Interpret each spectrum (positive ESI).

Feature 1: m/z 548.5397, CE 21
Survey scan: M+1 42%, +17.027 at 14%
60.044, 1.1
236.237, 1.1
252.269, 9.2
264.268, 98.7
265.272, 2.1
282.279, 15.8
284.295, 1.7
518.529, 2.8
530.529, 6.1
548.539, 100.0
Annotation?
Composition C36H70NO2+; not identified further. Class: Sphingolipids. Confidence 1.00. RT = 474 s.
Peak formulas, by exact mass: 252.269 C17H34N+; 264.268 C18H34N+; 282.279 C18H36NO+; 530.529 C36H68NO+ (loss of H2O); 548.539 C36H70NO2+ precursor

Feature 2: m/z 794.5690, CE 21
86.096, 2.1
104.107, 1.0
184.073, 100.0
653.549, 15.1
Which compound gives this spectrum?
Composition C45H81NO8P+; not identified further. Class: Glycerophospholipids. Confidence 0.99. RT = 458 s.
Peak formulas, by exact mass: 184.073 C5H15NO4P+; 653.549 C43H73O4+

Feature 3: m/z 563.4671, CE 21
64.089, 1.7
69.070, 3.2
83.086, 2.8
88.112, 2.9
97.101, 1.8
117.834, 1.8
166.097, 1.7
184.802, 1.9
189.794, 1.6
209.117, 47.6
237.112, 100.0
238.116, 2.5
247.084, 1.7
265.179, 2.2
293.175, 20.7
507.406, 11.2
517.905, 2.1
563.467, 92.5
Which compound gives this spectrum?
C35H63O5+; most likely C35H62O5 as [M+H]+. No structure assigned. Confidence 0.73. RT = 463 s.
Peak formulas, by exact mass: 209.117 C12H17O3+; 237.112 C13H17O4+; 293.175 C17H25O4+; 507.406 C31H55O5+ (loss of C4H8); 563.467 C35H63O5+ precursor

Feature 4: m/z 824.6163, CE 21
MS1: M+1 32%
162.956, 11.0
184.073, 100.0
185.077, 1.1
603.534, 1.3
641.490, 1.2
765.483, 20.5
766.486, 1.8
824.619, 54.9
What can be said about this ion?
Composition C47H87NO8P+; not identified further. Class: Glycerophospholipids. Confidence 0.99. RT = 465 s.
Peak formulas, by exact mass: 184.073 C5H15NO4P+; 824.619 C47H87NO8P+ precursor

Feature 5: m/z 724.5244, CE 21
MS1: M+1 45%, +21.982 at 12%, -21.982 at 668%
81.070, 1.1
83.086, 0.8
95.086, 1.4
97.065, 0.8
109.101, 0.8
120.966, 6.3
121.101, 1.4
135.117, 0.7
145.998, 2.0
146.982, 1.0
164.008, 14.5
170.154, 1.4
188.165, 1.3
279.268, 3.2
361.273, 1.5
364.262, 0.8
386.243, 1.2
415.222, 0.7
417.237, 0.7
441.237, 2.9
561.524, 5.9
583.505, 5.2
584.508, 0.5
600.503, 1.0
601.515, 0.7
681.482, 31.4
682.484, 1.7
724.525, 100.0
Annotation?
C39H76NNaO7P+; most likely C39H76NO7P as [M+Na]+. No structure assigned. Class: Glycerophospholipids. Confidence 0.96. RT = 464 s.
Peak formulas, by exact mass: 95.086 C7H11+; 121.101 C9H13+; 145.998 C2H6NNaO3P+; 164.008 C2H8NNaO4P+; 170.154 C10H20NO+; 188.165 C10H22NO2+; 279.268 C19H35O+; 361.273 C23H37O3+; 441.237 C21H39NaO6P+; 561.524 C37H69O3+; 583.505 C37H68NaO3+; 681.482 C37H71NaO7P+ (loss of C2H5N); 724.525 C39H76NNaO7P+ precursor

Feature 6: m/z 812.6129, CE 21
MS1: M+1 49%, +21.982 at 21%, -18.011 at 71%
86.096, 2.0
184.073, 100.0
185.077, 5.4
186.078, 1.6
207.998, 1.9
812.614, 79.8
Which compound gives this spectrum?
[M+H]+ of PC 38:3, C46H86NO8P. Confidence 0.94. RT = 464 s.
Peak formulas, by exact mass: 184.073 C5H15NO4P+; 812.614 C46H87NO8P+ precursor

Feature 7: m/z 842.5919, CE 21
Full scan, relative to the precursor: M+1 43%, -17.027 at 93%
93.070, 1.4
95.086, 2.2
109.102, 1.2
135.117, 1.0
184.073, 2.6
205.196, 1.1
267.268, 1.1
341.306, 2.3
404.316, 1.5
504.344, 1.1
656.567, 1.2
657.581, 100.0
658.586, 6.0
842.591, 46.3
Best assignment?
Fragments are those of a phosphatidylserine. Mass fits PS 40:3, C46H84NO10P, as [M+H]+. Only the total of carbons and double bonds is known. RT = 458 s.
Peak formulas, by exact mass: 657.581 C43H77O4+; 842.591 C46H85NO10P+ precursor

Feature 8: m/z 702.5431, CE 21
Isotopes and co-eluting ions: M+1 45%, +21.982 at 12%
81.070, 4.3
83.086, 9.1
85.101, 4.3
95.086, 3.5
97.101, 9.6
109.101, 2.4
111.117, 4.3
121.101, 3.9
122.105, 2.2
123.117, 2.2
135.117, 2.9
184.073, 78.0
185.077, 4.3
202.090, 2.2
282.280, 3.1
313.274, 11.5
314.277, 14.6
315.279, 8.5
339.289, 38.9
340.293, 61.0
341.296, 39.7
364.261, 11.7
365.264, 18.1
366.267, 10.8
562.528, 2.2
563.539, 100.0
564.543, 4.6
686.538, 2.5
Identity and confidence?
Composition C39H77NO7P+; not identified further. Class: Glycerophospholipids. Confidence 0.94. RT = 465 s.
Peak formulas, by exact mass: 81.070 C6H9+; 83.086 C6H11+; 85.101 C6H13+; 97.101 C7H13+; 111.117 C8H15+; 184.073 C5H15NO4P+; 313.274 C19H37O3+; 339.289 C21H39O3+; 364.261 C18H39NO4P+; 563.539 C37H71O3+

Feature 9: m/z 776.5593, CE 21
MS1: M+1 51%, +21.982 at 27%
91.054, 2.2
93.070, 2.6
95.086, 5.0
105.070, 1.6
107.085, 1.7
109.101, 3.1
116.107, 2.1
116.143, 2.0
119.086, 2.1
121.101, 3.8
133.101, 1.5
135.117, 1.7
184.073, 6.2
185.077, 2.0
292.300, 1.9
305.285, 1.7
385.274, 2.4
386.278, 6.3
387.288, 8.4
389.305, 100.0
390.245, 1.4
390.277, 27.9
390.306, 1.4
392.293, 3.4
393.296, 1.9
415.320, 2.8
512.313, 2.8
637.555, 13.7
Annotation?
Composition C45H79NO7P+; not identified further. Class: Glycerophospholipids. Confidence 0.98. RT = 471 s.
Peak formulas, by exact mass: 95.086 C7H11+; 184.073 C5H15NO4P+; 389.305 C25H41O3+; 390.277 C20H41NO4P+; 637.555 C43H73O3+

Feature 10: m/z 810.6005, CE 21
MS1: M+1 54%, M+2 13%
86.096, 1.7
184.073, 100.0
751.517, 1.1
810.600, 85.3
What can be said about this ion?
[M+H]+ of PC 38:4, C46H84NO8P. Confidence 0.99. RT = 457 s.
Peak formulas, by exact mass: 184.073 C5H15NO4P+; 810.600 C46H85NO8P+ precursor

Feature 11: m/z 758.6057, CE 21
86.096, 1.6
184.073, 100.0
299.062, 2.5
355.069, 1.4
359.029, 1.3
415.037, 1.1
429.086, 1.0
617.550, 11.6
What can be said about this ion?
C43H85NO7P+; most likely C43H84NO7P as [M+H]+. No structure assigned. Class: Glycerophospholipids. Confidence 0.93. RT = 472 s.
Peak formulas, by exact mass: 184.073 C5H15NO4P+; 617.550 C40H73O4+

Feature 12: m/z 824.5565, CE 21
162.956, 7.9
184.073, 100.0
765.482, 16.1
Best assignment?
[M+K]+ of PC 36:2, C44H84NO8P. Another ion of the same compound would help confirm this. Confidence 0.90. RT = 468 s.
Peak formulas, by exact mass: 162.956 C2H5KO4P+; 765.482 C41H75KO8P+ (loss of C3H9N)

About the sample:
Sample origin: Homo sapiens; human cytomegalovirus
MS platform: Thermo Orbitrap Exploris 240
Study design: Human foreskin fibroblasts infected with HCMV were treated with the viral DNA synthesis inhibitor phosphonoacetic acid or water vehicle. The study tests whether late viral gene expression is required for the increase in phosphatidylcholine lipids seen in infection.
Preparation in this study: Cells scraped in cold 50% methanol, two chloroform extractions, dried under nitrogen, resuspended in chloroform:methanol:isopropanol 1:1:1. Reversed-phase Kinetex C18 LC, Orbitrap Exploris 240, positive mode.
Material: cultured primary fibroblast cells
Strain: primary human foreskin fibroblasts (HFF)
Method: positive mode, reversed phase C18
Dose: 100 ug/mL
Treatment: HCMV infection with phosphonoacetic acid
Time: 72 hours post infection
Title: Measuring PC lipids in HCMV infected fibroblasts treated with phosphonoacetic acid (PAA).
